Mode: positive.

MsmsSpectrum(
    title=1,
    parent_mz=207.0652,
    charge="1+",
    peaks=[(207.0645, 9, "C11H11O4+ (precursor)"), (192.0420, 53, "C10H8O4+•"), (179.0702, 17, "C10H11O3+ (CO lost)"), (177.0187, 20, "C9H5O4+ (C2H6 lost)"), (175.0382, 18, "C10H7O3+ (CH4O lost)"), (174.0334, 5), (164.0462, 37, "C9H8O3+•"), (163.0382, 17, "C9H7O3+ (C2H4O lost)"), (162.0316, 9), (157.0396, 12), (150.0293, 15), (149.0230, 100, "C8H5O3+ (C3H6O lost)"), (148.0492, 13), (147.0435, 90, "C9H7O2+ (C2H4O2 lost)"), (146.0356, 12, "C9H6O2+•"), (145.0269, 7), (136.0502, 20), (135.0438, 32, "C8H7O2+ (C3H4O2 lost)"), (134.0353, 12, "C8H6O2+•"), (133.0266, 8), (132.0202, 35), (129.0453, 11), (121.0287, 29, "C7H5O2+ (C4H6O2 lost)"), (120.0537, 6), (119.0490, 80, "C8H7O+ (C3H4O3 lost)"), (118.0403, 35, "C8H6O+•"), (117.0326, 11, "C8H5O+ (C3H6O3 lost)"), (108.0575, 6), (107.0491, 14, "C7H7O+ (C4H4O3 lost)"), (106.0413, 6), (105.0355, 6), (104.0257, 13, "C7H4O+•"), (92.0583, 7), (91.0541, 69, "C7H7+ (C4H4O4 lost)"), (90.0454, 9), (89.0390, 15, "C7H5+ (C4H6O4 lost)")]
)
Ion formula C11H11O4+; adduct and structure open. (p = 1.00). It comes off at 3.1 min.

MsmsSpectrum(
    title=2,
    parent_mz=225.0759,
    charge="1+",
    peaks=[(207.0648, 18, "C11H11O4+ (H2O lost)"), (193.0466, 5), (192.0408, 52, "C10H8O4+•"), (179.0694, 20, "C10H11O3+ (CH2O2 lost)"), (177.0193, 10), (176.0429, 6), (175.0387, 45, "C10H7O3+ (CH6O2 lost)"), (164.0468, 27, "C9H8O3+•"), (163.0389, 8, "C9H7O3+ caffeoyl acylium"), (162.0302, 4), (157.0395, 11), (150.0287, 7), (149.0228, 47, "C8H5O3+ (C3H8O2 lost)"), (148.0483, 6), (147.0437, 100, "C9H7O2+ coumaroyl acylium"), (146.0361, 8), (145.0274, 9, "C9H5O2+ (C2H8O3 lost)"), (136.0502, 11), (135.0436, 13, "C8H7O2+ (C3H6O3 lost)"), (134.0340, 6), (133.0278, 6), (132.0199, 22), (129.0413, 6), (121.0280, 12, "C7H5O2+ (C4H8O3 lost)"), (120.0521, 5), (119.0484, 64, "C8H7O+ (C3H6O4 lost)"), (118.0411, 25, "C8H6O+•"), (117.0332, 5, "C8H5O+ (C3H8O4 lost)"), (104.0256, 5), (91.0539, 36, "C7H7+ benzyl/tropylium")]
)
Neutral formula C11H12O5 ([M+H]+); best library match Sinapic acid, SMILES COc1cc(C=CC(=O)O)cc(OC)c1O. It comes off at 3.1 min.

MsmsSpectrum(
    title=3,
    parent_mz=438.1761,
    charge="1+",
    peaks=[(438.1750, 8, "C21H28NO9+ (precursor)"), (277.1272, 17), (276.1231, 91, "C15H18NO4+ (C6H10O5 lost)"), (259.1159, 18), (258.1123, 100, "C15H16NO3+ (C6H12O6 lost)"), (226.0854, 7, "C14H12NO2+"), (205.0696, 5), (204.0650, 40, "C11H10NO3+")]
)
C21H28NO9+; most likely C21H27NO9 as [M+H]+. No structure assigned. (p = 0.96). It comes off at 3.2 min.

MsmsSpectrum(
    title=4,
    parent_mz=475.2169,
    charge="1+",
    peaks=[(473.2337, 71), (433.1984, 6), (432.1904, 22), (431.1894, 89, "C20H31O10+ (C2H4O lost)"), (390.1854, 6), (389.1812, 19, "C18H29O9+ (C4H6O2 lost)"), (316.0824, 19), (307.1072, 6), (301.0596, 9), (295.1882, 14), (293.1735, 7, "C17H25O4+ (C5H10O7 lost)"), (289.0934, 6), (271.0803, 7, "C12H15O7+"), (227.1265, 14), (209.1148, 5), (205.0712, 6, "C8H13O6+"), (187.0603, 8, "C8H11O5+"), (167.0721, 5), (163.0597, 16, "C6H11O5+"), (152.1143, 4), (151.1115, 18, "C10H15O+"), (149.0942, 5), (147.0431, 6, "C9H7O2+"), (146.0550, 6), (145.0491, 93, "C6H9O4+"), (133.1006, 7, "C10H13+"), (128.0426, 8), (127.0391, 100, "C6H7O3+"), (123.1162, 14, "C9H15+"), (109.0291, 10, "C6H5O2+"), (103.0387, 47, "C4H7O3+"), (99.0417, 10), (97.0276, 13, "C5H5O2+"), (95.0876, 5), (93.0701, 30, "C7H9+"), (85.0282, 13, "C4H5O2+")]
)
Ion formula C22H35O11+; adduct and structure open. Class: Saccharolipids. (p = 0.99). It comes off at 3.3 min.

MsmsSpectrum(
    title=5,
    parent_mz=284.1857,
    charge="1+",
    peaks=[(284.1855, 6, "C15H26NO4+ (precursor)"), (268.1902, 8), (267.1781, 13), (266.1750, 100, "C15H24NO3+ (H2O lost)"), (224.1639, 9, "C13H22NO2+ (C2H4O2 lost)"), (194.1539, 22, "C12H20NO+ (C3H6O3 lost)"), (166.1587, 17, "C11H20N+ (C4H6O4 lost)"), (165.1505, 10), (164.1426, 12, "C11H18N+ (C4H8O4 lost)"), (150.1269, 4, "C10H16N+ (C5H10O4 lost)"), (108.0799, 8, "C7H10N+ (C8H16O4 lost)")]
)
Ion formula C15H26NO4+; adduct and structure open. (p = 0.99). It comes off at 3.3 min.

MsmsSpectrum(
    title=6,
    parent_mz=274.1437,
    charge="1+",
    peaks=[(274.1441, 18, "C16H20NO3+ (precursor)"), (257.1366, 5), (256.1334, 41, "C16H18NO2+ (H2O lost)"), (241.1092, 5), (227.0898, 4), (226.0869, 24, "C14H12NO2+ (C2H8O lost)"), (224.1071, 13, "C15H14NO+ (CH6O2 lost)"), (216.1017, 7, "C13H14NO2+ (C3H6O lost)"), (203.0892, 11), (202.0864, 100, "C12H12NO2+ (C4H8O lost)"), (174.0907, 4, "C11H12NO+ (C5H8O2 lost)"), (173.0782, 8), (172.0754, 57, "C11H10NO+ (C5H10O2 lost)"), (170.0601, 29, "C11H8NO+ (C5H12O2 lost)"), (145.0845, 4), (144.0806, 24, "C10H10N+ (C6H10O3 lost)"), (142.0658, 4, "C10H8N+ (C6H12O3 lost)")]
)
C16H20NO3+; most likely C16H19NO3 as [M+H]+. No structure assigned. Class: Quinolines and derivatives. (p = 0.92). It comes off at 3.3 min.
Structure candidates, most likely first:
- COc1c(CC2OC2(C)C)c(=O)n(C)c2ccccc12 as [M+H]+ (14%)
- Edulinine, COc1c(CC(O)C(C)(C)O)c(=O)n(C)c2ccccc12 as [M+H-H2O]+ (11%)
- Orijanone, COc1c(CC(=O)C(C)C)c(=O)n(C)c2ccccc12 as [M+H]+ (11%)
- COc1c2c(nc3c(C)cccc13)OC(C(C)(C)O)C2 as [M+H]+ (in silico) (6%)
- something else (58%)

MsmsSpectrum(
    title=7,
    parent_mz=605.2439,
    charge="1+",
    peaks=[(603.2693, 7), (407.1686, 5, "C21H27O8+ (C6H14O7 lost)"), (403.1593, 15, "C18H27O10+"), (341.1708, 5), (264.1324, 14), (263.1282, 80, "C15H19O4+"), (263.0568, 4), (246.1209, 20), (245.1168, 100, "C15H17O3+"), (234.1203, 23), (233.1169, 78, "C14H17O3+"), (227.1056, 22, "C15H15O2+"), (217.1227, 15, "C14H17O2+"), (216.1099, 16), (215.1066, 84, "C14H15O2+"), (207.0660, 5), (203.1040, 15), (199.1116, 17, "C14H15O+"), (193.0490, 20, "C10H9O4+"), (188.1136, 8), (187.1111, 36, "C13H15O+"), (187.0789, 4), (185.0957, 4, "C13H13O+"), (173.0971, 9), (171.1133, 5), (165.0932, 5), (163.0587, 4), (145.0500, 8, "C6H9O4+"), (137.0611, 5), (136.0823, 5), (135.0804, 51, "C9H11O+"), (133.1029, 5), (127.0385, 14, "C6H7O3+"), (97.0293, 8, "C5H5O2+")]
)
C27H41O15+; most likely C27H40O15 as [M+H]+. No structure assigned. (p = 0.97). It comes off at 3.3 min.

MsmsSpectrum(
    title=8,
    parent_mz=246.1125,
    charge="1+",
    peaks=[(246.1110, 6, "C14H16NO3+ (precursor)"), (228.1026, 19, "C14H14NO2+ (H2O lost)"), (210.0901, 7), (186.0549, 14, "C11H8NO2+ (C3H8O lost)"), (175.0602, 12), (174.0552, 100, "C10H8NO2+ (C4H8O lost)"), (162.0551, 10, "C9H8NO2+ (C5H8O lost)"), (146.0595, 7, "C9H8NO+ (C5H8O2 lost)"), (120.0453, 6)]
)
Ion formula C14H16NO3+; adduct and structure open. (p = 0.99). It comes off at 3.3 min.

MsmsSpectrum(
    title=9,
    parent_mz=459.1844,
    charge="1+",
    peaks=[(459.1848, 85, "C19H32NaO11+ (precursor)"), (457.1671, 14), (416.1980, 4), (415.1941, 23, "C18H32NaO9+ (CO2 lost)"), (413.1775, 17, "C18H30NaO9+ (CH2O2 lost)"), (355.1714, 4, "C16H28NaO7+ (C3H4O4 lost)"), (327.0826, 5), (290.0567, 10), (289.0526, 89, "C9H14NaO9+ (C10H18O2 lost)"), (288.0408, 11), (287.0368, 100, "C9H12NaO9+ (C10H20O2 lost)"), (245.0639, 13, "C8H14NaO7+"), (243.0481, 18, "C8H12NaO7+"), (211.1291, 8), (208.0294, 11), (207.0690, 10), (203.0529, 10, "C6H12NaO6+"), (201.0360, 6, "C6H10NaO6+"), (195.1357, 11, "C10H20NaO2+"), (193.1225, 7, "C12H17O2+"), (193.0489, 5, "C10H9O4+"), (182.0479, 13), (127.0394, 7, "C6H7O3+")]
)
C19H32NaO11+; most likely C19H32O11 as [M+Na]+. No structure assigned. (p = 0.94). It comes off at 3.3 min.

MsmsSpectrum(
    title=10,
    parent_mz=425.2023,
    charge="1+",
    peaks=[(271.0821, 5), (242.1174, 8), (205.0717, 4), (188.0678, 4), (187.0605, 5, "C8H11O5+"), (163.0606, 10, "C6H11O5+"), (146.0534, 5), (145.0499, 56, "C6H9O4+"), (128.0415, 8), (127.0387, 100, "C6H7O3+"), (124.0388, 9), (109.0283, 11, "C6H5O2+"), (103.0390, 49, "C4H7O3+"), (99.0444, 15, "C5H7O2+"), (97.0286, 8, "C5H5O2+"), (85.0287, 12, "C4H5O2+")]
)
C18H33O11+; most likely C18H32O11 as [M+H]+. No structure assigned. (p = 0.92). It comes off at 3.3 min.

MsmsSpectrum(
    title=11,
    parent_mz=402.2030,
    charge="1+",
    peaks=[(402.2042, 18, "C21H28N3O5+ (precursor)"), (385.1939, 12), (384.1922, 52, "C21H26N3O4+ (H2O lost)"), (340.2020, 15, "C20H26N3O2+ (CH2O3 lost)"), (338.1852, 15, "C20H24N3O2+ (CH2O2 + H2O lost)"), (303.1049, 30), (285.0979, 8), (247.1332, 7, "C15H19O3+ (C6H9N3O2 lost)"), (230.1255, 19), (229.1216, 100, "C15H17O2+ (C6H11N3O3 lost)"), (219.1386, 22, "C14H19O2+ (C7H9N3O3 lost)"), (211.1102, 11, "C13H13N3+•"), (205.1210, 19, "C11H15N3O+•"), (202.1269, 10), (201.1265, 44, "C14H17O+"), (187.1122, 38, "C13H15O+"), (186.1050, 24), (179.0704, 8, "C10H11O3+"), (173.1323, 17, "C13H17+"), (173.0958, 8, "C12H13O+"), (172.0897, 8), (163.0747, 35, "C10H11O2+"), (161.0958, 11, "C11H13O+"), (159.1171, 18, "C12H15+"), (159.0802, 8, "C11H11O+"), (157.0802, 10), (156.0765, 90, "C6H10N3O2+"), (149.0599, 12, "C9H9O2+"), (147.0806, 9, "C10H11O+"), (145.0647, 11, "C10H9O+"), (135.0806, 93, "C9H11O+"), (125.0601, 8, "C7H9O2+"), (121.0646, 12, "C8H9O+"), (110.0712, 77, "C5H8N3+"), (107.0857, 17, "C8H11+"), (95.0605, 9, "C5H7N2+")]
)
C21H28N3O5+; most likely C21H27N3O5 as [M+H]+. No structure assigned. (p = 0.77). It comes off at 3.4 min.
Structure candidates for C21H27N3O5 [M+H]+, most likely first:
- CC(C=CC1(O)C(C)=CC(=O)CC1(C)C)=CC(=O)NC(Cc1cnc[nH]1)C(=O)O (43%)
- something else (57%)

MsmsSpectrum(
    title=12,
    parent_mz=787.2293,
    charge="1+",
    peaks=[(480.1212, 9), (479.1196, 31, "C22H23O12+"), (318.0711, 18), (317.0660, 100, "C16H13O7+"), (179.0708, 5, "C10H11O3+"), (145.0487, 6, "C6H9O4+"), (127.0389, 9, "C6H7O3+")]
)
Ion formula C34H43O21+; adduct and structure open. (p = 1.00). It comes off at 3.4 min.
Structure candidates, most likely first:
- COc1cc(-c2oc3cc(OC4OC(COC5OC(C)C(O)C(O)C5O)C(O)C(O)C4O)cc(O)c3c(=O)c2OC2OC(CO)C(O)C(O)C2O)ccc1O as [M+H]+ (12%)
- COc1cc(-c2oc3cc(OC4OC(CO)C(O)C(O)C4O)cc(O)c3c(=O)c2OC2OC(COC3OC(C)C(O)C(O)C3O)C(O)C(O)C2O)ccc1O as [M+H]+ (8%)
- COc1ccc(-c2oc3cc(OC4OC(CO)C(O)C(O)C4O)cc(O)c3c(=O)c2OC2OC(COC3OC(C)C(O)C(O)C3O)C(O)C(O)C2O)cc1O as [M+H]+ (7%)
- COc1cc(-c2[o+]c3cc(O)cc(OC4OC(CO)C(O)C(O)C4O)c3cc2OC2OC(COC3OC(C)C(O)C(O)C3O)C(O)C(O)C2O)cc(O)c1O as [M]+ (7%)
- something else (66%)

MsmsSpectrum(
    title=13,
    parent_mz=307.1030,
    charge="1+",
    peaks=[(207.0670, 6), (145.0489, 21, "C6H9O4+ (C6H10O5 lost)"), (128.0439, 5), (127.0387, 100, "C6H7O3+ (C6H12O6 lost)"), (109.0271, 16), (103.0393, 49, "C4H7O3+"), (99.0440, 43, "C5H7O2+"), (97.0285, 15, "C5H5O2+"), (85.0283, 30, "C4H5O2+"), (81.0333, 8, "C5H5O+"), (69.0341, 6, "C4H5O+")]
)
Ion formula C12H19O9+; adduct and structure open. (p = 1.00). It comes off at 3.4 min.
Structure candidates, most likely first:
- CC(O)(CC(=O)O)CC(=O)OCC1OC(O)C(O)C(O)C1O as [M+H-H2O]+ (30%)
- OCC1=CC(O)C(O)C(OC2C(CO)OC(O)C(O)C2O)O1 as [M+H-H2O]+ (4%)
- CC(=O)OCC1OC(OC2COC(=O)C2)C(O)C(O)C1O as [M+H]+ (in silico) (4%)
- something else (62%)

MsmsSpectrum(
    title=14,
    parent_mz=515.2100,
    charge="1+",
    peaks=[(515.2101, 100, "C22H36NaO12+ (precursor)"), (513.1941, 2), (498.2061, 2, "C22H35NaO11+•"), (497.1980, 3, "C22H34NaO11+ (H2O lost)"), (455.1882, 4, "C20H32NaO10+ (C2H4O2 lost)"), (454.2130, 2), (453.2096, 11, "C21H34NaO9+ (CH2O3 lost)"), (413.1772, 1, "C18H30NaO9+ (C4H6O3 lost)"), (387.1331, 3), (371.1673, 4, "C16H28NaO8+ (C6H8O4 lost)"), (348.0989, 1), (347.0945, 8, "C12H20NaO10+ (C10H16O2 lost)"), (346.0829, 2), (345.0799, 13, "C12H18NaO10+ (C10H18O2 lost)"), (329.0841, 2, "C12H18NaO9+ (C10H18O3 lost)"), (285.0928, 1), (283.0811, 1, "C13H15O7+"), (247.1046, 1), (202.1073, 1), (187.0619, 1), (182.0809, 1), (168.1028, 1), (163.0615, 1), (153.1262, 1), (147.0619, 1), (146.0604, 5), (145.0489, 4, "C6H9O4+"), (137.0599, 1, "C8H9O2+"), (136.0742, 1), (135.1159, 1, "C10H15+"), (128.0427, 1), (127.0384, 6, "C6H7O3+"), (118.0650, 1), (109.0282, 1, "C6H5O2+"), (103.0391, 3, "C4H7O3+"), (99.0432, 1, "C5H7O2+")]
)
C22H36NaO12+; most likely C22H36O12 as [M+Na]+. No structure assigned. (p = 0.95). It comes off at 3.5 min.

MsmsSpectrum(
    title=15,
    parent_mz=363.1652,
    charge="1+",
    peaks=[(316.2139, 9), (241.0748, 5), (187.0575, 5), (185.1546, 8), (167.1071, 11, "C10H15O2+ (C6H12O7 lost)"), (149.0942, 4), (145.0498, 12, "C6H9O4+"), (139.1123, 8, "C9H15O+"), (128.0401, 5), (127.0385, 100, "C6H7O3+"), (123.1167, 6, "C9H15+"), (123.0820, 5), (121.1005, 22, "C9H13+"), (111.0794, 7, "C7H11O+"), (109.0283, 22, "C6H5O2+"), (107.0842, 5), (103.0389, 46, "C4H7O3+"), (99.0438, 46, "C5H7O2+"), (97.0289, 9, "C5H5O2+"), (93.0702, 18, "C7H9+"), (85.0282, 30, "C4H5O2+"), (81.0340, 13, "C5H5O+")]
)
Ion formula C16H27O9+; adduct and structure open. (p = 1.00). It comes off at 3.5 min.

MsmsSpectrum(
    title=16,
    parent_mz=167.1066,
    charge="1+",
    peaks=[(139.1096, 5), (133.0757, 6), (122.1054, 4), (121.1014, 51, "C9H13+ (CH2O2 lost)"), (119.0849, 12, "C9H11+ (CH4O2 lost)"), (111.0809, 23, "C7H11O+ (C3H4O lost)"), (106.0763, 8), (105.0696, 47, "C8H9+ (C2H6O2 lost)"), (105.0444, 73), (103.0534, 10, "C8H7+ (C2H8O2 lost)"), (95.0496, 34, "C6H7O+ (C4H8O lost)"), (94.0746, 6), (93.0700, 100, "C7H9+ (C3H6O2 lost)"), (91.0538, 64, "C7H7+ (C3H8O2 lost)"), (81.0696, 6, "C6H9+ (C4H6O2 lost)"), (79.0538, 26, "C6H7+ (C4H8O2 lost)"), (77.0384, 20, "C6H5+ (C4H10O2 lost)")]
)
Ion formula C10H15O2+; adduct and structure open. (p = 1.00). It comes off at 3.5 min.

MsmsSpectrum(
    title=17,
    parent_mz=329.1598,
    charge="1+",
    peaks=[(167.1064, 18, "C10H15O2+ (C6H10O5 lost)"), (149.0954, 13, "C10H13O+ (C6H12O6 lost)"), (145.0482, 7), (139.1113, 17, "C9H15O+ (C7H10O6 lost)"), (131.0854, 7, "C10H11+ (C6H14O7 lost)"), (127.0384, 6, "C6H7O3+"), (123.1157, 5), (122.1044, 9), (121.1007, 100, "C9H13+"), (121.0646, 5, "C8H9O+"), (119.0852, 6, "C9H11+"), (111.0807, 14, "C7H11O+"), (107.0853, 5, "C8H11+"), (105.0699, 8, "C8H9+"), (105.0442, 5), (97.0287, 5, "C5H5O2+"), (95.0846, 6, "C7H11+"), (93.0698, 43, "C7H9+"), (91.0539, 6, "C7H7+"), (85.0286, 7, "C4H5O2+"), (81.0699, 4, "C6H9+")]
)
Ion formula C16H25O7+; adduct and structure open. (p = 1.00). It comes off at 3.5 min.

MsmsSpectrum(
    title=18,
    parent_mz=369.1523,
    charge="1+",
    peaks=[(369.1525, 96, "C16H26NaO8+ (precursor)"), (327.1825, 6), (241.0751, 12), (237.0305, 9), (223.0620, 12), (221.0773, 8, "C10H14NaO4+ (C6H12O4 lost)"), (208.1047, 14), (207.0986, 100, "C10H16NaO3+ (C6H10O5 lost)"), (207.0677, 41), (189.0901, 11, "C12H13O2+ (C4H13NaO6 lost)"), (185.0423, 44, "C6H10NaO5+ (C10H16O3 lost)"), (179.0697, 8, "C10H11O3+ (C6H15NaO5 lost)"), (175.0370, 42, "C8H8NaO3+ (C8H18O5 lost)"), (169.1592, 7, "C11H21O+ (C5H5NaO7 lost)"), (161.0580, 8, "C8H10NaO2+"), (159.0833, 11), (159.0287, 6, "C6H7O5+"), (153.0940, 8), (151.1490, 8), (147.0813, 6, "C10H11O+"), (147.0456, 6), (145.0664, 6), (145.0208, 6), (137.0961, 5, "C9H13O+"), (135.0797, 8, "C9H11O+"), (127.0348, 6), (122.1048, 9), (121.1006, 40, "C9H13+"), (119.0468, 8, "C6H8NaO+"), (111.0829, 7), (107.0848, 10, "C8H11+"), (105.0459, 6), (98.9765, 8), (95.0839, 6), (93.0683, 22), (85.0278, 7, "C4H5O2+")]
)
C16H26NaO8+; most likely C16H26O8 as [M+Na]+. No structure assigned. (p = 0.93). It comes off at 3.5 min.
Structure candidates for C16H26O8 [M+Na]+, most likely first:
- CC(=CCO)CCC=C(C)C(=O)OC1OC(CO)C(O)C(O)C1O (15%)
- CC(=CCO)CCC=C(C)C(=O)OCC1OC(O)C(O)C(O)C1O (6%)
- something else (79%)

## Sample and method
Source given for the study: food metagenome
Acquired on: maXis
Study design: Global FoodOmics survey of fruit and vegetable metabolomes from many different foods, extracted with ethanol and profiled by untargeted LC-MS/MS. Each food item is a separate sample, with blanks and a standard mix as controls.
Run details: extract: ethanol; method: dilution 1x
Study: GFOP - Food - Plate16 fruit/veg
Keywords: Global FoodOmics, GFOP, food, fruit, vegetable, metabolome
